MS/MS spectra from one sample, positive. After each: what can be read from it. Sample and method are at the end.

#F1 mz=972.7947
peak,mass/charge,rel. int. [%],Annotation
1,69.071,26,C5H9+
2,74.097,13,
3,79.055,45,C6H7+
4,81.070,62,C6H9+
5,83.086,14,C6H11+
6,88.113,100,
7,91.055,57,C7H7+
8,93.070,54,C7H9+
9,95.086,53,C7H11+
10,105.070,29,C8H9+
11,107.086,26,C8H11+
12,109.102,22,C8H13+
13,117.070,18,C9H9+
14,119.086,26,C9H11+
15,121.101,23,C9H13+
16,131.086,20,C10H11+
17,133.101,14,C10H13+
18,135.117,16,C10H15+
19,625.516,22,
20,626.525,25,C41H70O4+•
21,650.520,16,C42H68NO4+
22,651.523,13,C42H69NO4+•
ID: Ion formula C63H106NO6+; adduct and structure open. Class: Glycerolipids. Estimated probability 0.99. Elutes at 12.4 min.

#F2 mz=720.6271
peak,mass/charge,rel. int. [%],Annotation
1,59.061,21,
2,67.055,7,C5H7+
3,69.071,8,C5H9+
4,71.086,7,C5H11+
5,81.070,18,C6H9+
6,83.086,9,C6H11+
7,93.070,8,C7H9+
8,95.086,23,C7H11+
9,105.070,8,C8H9+
10,107.086,9,C8H11+
11,109.102,21,C8H13+
12,119.086,8,C9H11+
13,121.101,7,C9H13+
14,123.117,8,C9H15+
15,133.101,7,C10H13+
16,135.117,17,C10H15+
17,147.117,28,C11H15+
18,149.132,10,C11H17+
19,161.132,22,C12H17+
20,175.148,11,C13H19+
21,369.351,100,C27H45+
22,370.354,16,
ID: Likely formula C48H78O3 ([M+NH4]+, ion C48H82NO3+). Estimated probability 0.97. Elutes at 12.4 min.

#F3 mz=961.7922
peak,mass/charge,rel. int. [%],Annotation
1,74.097,21,C4H12N+
2,81.070,7,C6H9+
3,88.113,100,C5H14N+
4,95.086,4,C7H11+
ID: Ion formula C61H105N2O6+; adduct and structure open. Another ion of the same compound would help confirm this. Estimated probability 0.90. Elutes at 12.4 min.

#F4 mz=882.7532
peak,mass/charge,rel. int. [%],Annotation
1,67.055,76,C5H7+
2,69.071,39,C5H9+
3,79.055,38,C6H7+
4,81.070,100,C6H9+
5,83.086,28,C6H11+
6,91.055,22,C7H7+
7,93.070,55,C7H9+
8,95.086,94,C7H11+
9,97.102,23,C7H13+
10,102.128,39,
11,107.086,33,C8H11+
12,109.101,44,C8H13+
13,121.101,43,C9H13+
14,123.117,20,C9H15+
15,135.117,31,C10H15+
16,149.132,19,C11H17+
17,197.081,28,C10H13O4+
18,585.488,59,C38H65O4+
19,587.503,51,C38H67O4+
20,597.488,36,C39H65O4+
21,599.501,25,C39H67O4+
22,882.757,22,C56H100NO6+ precursor
ID: Ion formula C56H100NO6+; adduct and structure open. Class: Glycerolipids. Estimated probability 0.99. Elutes at 12.5 min.

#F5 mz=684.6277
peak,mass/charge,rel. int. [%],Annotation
1,69.070,8,C5H9+
2,73.047,8,
3,81.070,16,C6H9+
4,83.086,9,C6H11+
5,93.070,7,C7H9+
6,95.086,20,C7H11+
7,105.070,17,C8H9+
8,107.086,8,C8H11+
9,109.102,11,C8H13+
10,131.086,7,C10H11+
11,133.101,15,C10H13+
12,145.101,11,C11H13+
13,147.117,11,C11H15+
14,159.117,39,C12H15+
15,161.132,9,C12H17+
16,173.132,9,C13H17+
17,201.164,7,C15H21+
18,213.164,11,C16H21+
19,367.335,100,C27H43+
20,368.339,17,
21,385.346,45,C27H45O+
22,386.350,8,
ID: Likely formula C45H78O3 ([M+NH4]+, ion C45H82NO3+). Estimated probability 0.97. Elutes at 12.6 min.
Chance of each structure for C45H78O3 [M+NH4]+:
  CCCCCCCCC=CCCCCCCCC(=O)OC1C=C2CC(O)CCC2(C)C2CCC3(C)C(C(C)CCCC(C)C)CCC3C12 (0.05)
  CCCCCCCCC=CCCCCCCCC(=O)OC1CC(O)CC2=CCC3C4CCC(C(C)CCCC(C)C)C4(C)CCC3C21C (0.04)
  CCCCCCCCC=CCCCCCCCC(=O)OC1CCC2(C)C(=CC(O)C3C2CCC2(C)C(C(C)CCCC(C)C)CCC32)C1 (0.04)
  none of these (0.87)

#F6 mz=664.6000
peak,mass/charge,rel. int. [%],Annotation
1,58.066,19,
2,69.071,7,C5H9+
3,81.070,14,C6H9+
4,83.086,10,C6H11+
5,88.113,9,
6,95.086,17,C7H11+
7,97.102,6,C7H13+
8,105.070,6,C8H9+
9,107.086,7,C8H11+
10,109.101,18,C8H13+
11,119.086,7,C9H11+
12,121.101,8,C9H13+
13,123.117,7,C9H15+
14,133.101,8,C10H13+
15,135.117,17,C10H15+
16,147.117,28,C11H15+
17,149.132,9,C11H17+
18,161.132,24,C12H17+
19,175.148,9,C13H19+
20,352.393,18,C24H50N+
21,369.351,100,C27H45+
22,370.355,16,
ID: Ion formula C45H78NO2+; adduct and structure open. Class: Steroids and steroid derivatives. Estimated probability 0.98. Elutes at 12.6 min.

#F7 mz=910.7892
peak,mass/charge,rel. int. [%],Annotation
1,67.055,80,C5H7+
2,69.071,53,C5H9+
3,71.086,22,C5H11+
4,79.055,47,C6H7+
5,81.070,88,C6H9+
6,83.086,43,C6H11+
7,91.055,49,C7H7+
8,93.070,51,C7H9+
9,95.086,100,C7H11+
10,97.102,28,C7H13+
11,105.070,33,C8H9+
12,107.086,28,C8H11+
13,109.101,40,C8H13+
14,119.086,39,C9H11+
15,121.101,36,C9H13+
16,131.086,31,C10H11+
17,133.101,26,C10H13+
18,203.179,23,C15H23+
19,563.503,33,C36H67O4+
20,589.517,71,C38H69O4+
21,590.520,24,
22,611.502,29,C40H67O4+
ID: Ion formula C58H104NO6+; adduct and structure open. Estimated probability 0.95. Elutes at 12.8 min.

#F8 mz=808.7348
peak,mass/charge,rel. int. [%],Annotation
1,57.071,44,C4H9+
2,67.055,43,C5H7+
3,69.071,61,C5H9+
4,71.086,66,C5H11+
5,81.070,81,C6H9+
6,83.086,61,C6H11+
7,85.102,37,C6H13+
8,95.086,100,C7H11+
9,97.102,48,C7H13+
10,109.101,52,C8H13+
11,111.117,31,C8H15+
12,121.101,22,C9H13+
13,123.117,26,C9H15+
14,159.117,34,C12H15+
15,367.336,45,C27H43+
16,368.339,22,
17,405.309,32,
18,509.456,38,C32H61O4+
19,535.471,51,C34H63O4+
20,537.487,32,C34H65O4+
21,549.487,42,C35H65O4+
22,563.503,37,C36H67O4+
ID: Ion formula C50H98NO6+; adduct and structure open. Class: Glycerolipids. Estimated probability 0.95. Elutes at 12.8 min.

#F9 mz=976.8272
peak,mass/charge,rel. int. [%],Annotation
1,69.071,39,C5H9+
2,71.061,45,
3,79.055,60,C6H7+
4,81.070,100,C6H9+
5,83.086,32,C6H11+
6,88.113,29,
7,91.055,75,C7H7+
8,93.070,64,C7H9+
9,95.086,99,C7H11+
10,105.070,58,C8H9+
11,107.086,36,C8H11+
12,109.102,47,C8H13+
13,117.070,25,C9H9+
14,119.086,44,C9H11+
15,121.101,37,C9H13+
16,131.086,31,C10H11+
17,133.101,31,C10H13+
18,135.117,24,C10H15+
19,145.101,25,C11H13+
20,630.550,25,C40H72NO4+
21,654.554,35,
22,679.563,35,
ID: Ion formula C63H110NO6+; adduct and structure open. Estimated probability 0.99. Elutes at 12.9 min.

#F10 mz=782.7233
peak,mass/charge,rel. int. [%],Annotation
1,57.071,75,C4H9+
2,59.061,50,
3,67.055,33,C5H7+
4,69.071,28,C5H9+
5,71.086,82,C5H11+
6,81.071,54,C6H9+
7,83.086,36,C6H11+
8,85.102,59,C6H13+
9,88.113,73,C5H14N+
10,95.086,89,C7H11+
11,97.102,20,C7H13+
12,109.102,48,C8H13+
13,123.118,12,C9H15+
14,184.073,51,C9H12O4+•
15,481.424,8,C30H57O4+
16,495.438,25,
17,509.457,100,C32H61O4+
18,510.456,25,C31H60NO4+
19,523.471,88,C33H63O4+
20,524.473,21,
21,537.488,88,C34H65O4+
22,538.492,20,
ID: Level 4: C48H96NO6+. Elutes at 12.9 min.

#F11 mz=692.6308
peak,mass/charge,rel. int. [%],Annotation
1,88.113,100,
2,95.086,10,C7H11+
3,97.101,6,C7H13+
4,105.070,6,C8H9+
5,109.102,10,C8H13+
6,135.117,9,C10H15+
7,147.117,7,C11H15+
8,291.107,6,
9,303.033,6,
10,369.353,10,C27H45+
11,370.355,11,
ID: Ion formula C47H82NO2+; adduct and structure open. Estimated probability 0.95. Elutes at 12.9 min.

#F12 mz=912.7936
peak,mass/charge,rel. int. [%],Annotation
1,67.055,43,C5H7+
2,69.071,29,C5H9+
3,71.086,24,C5H11+
4,79.055,24,C6H7+
5,81.070,52,C6H9+
6,83.086,25,C6H11+
7,91.055,35,C7H7+
8,93.070,28,C7H9+
9,95.086,53,C7H11+
10,97.102,22,C7H13+
11,105.070,25,C8H9+
12,109.102,25,C8H13+
13,119.086,25,C9H11+
14,121.101,29,C9H13+
15,133.101,23,C10H13+
16,203.179,29,C15H23+
17,269.226,21,C20H29+
18,287.236,26,C20H31O+
19,591.534,100,C38H71O4+
20,592.537,20,
21,613.518,20,C40H69O4+
22,625.518,19,C41H69O4+
ID: Likely formula C58H102O6 ([M+NH4]+, ion C58H106NO6+). Estimated probability 0.98. Elutes at 13.1 min.

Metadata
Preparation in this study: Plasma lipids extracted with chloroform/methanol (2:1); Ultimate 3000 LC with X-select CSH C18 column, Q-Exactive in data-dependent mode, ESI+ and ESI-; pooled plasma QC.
Run type: pooled QC
Dataset: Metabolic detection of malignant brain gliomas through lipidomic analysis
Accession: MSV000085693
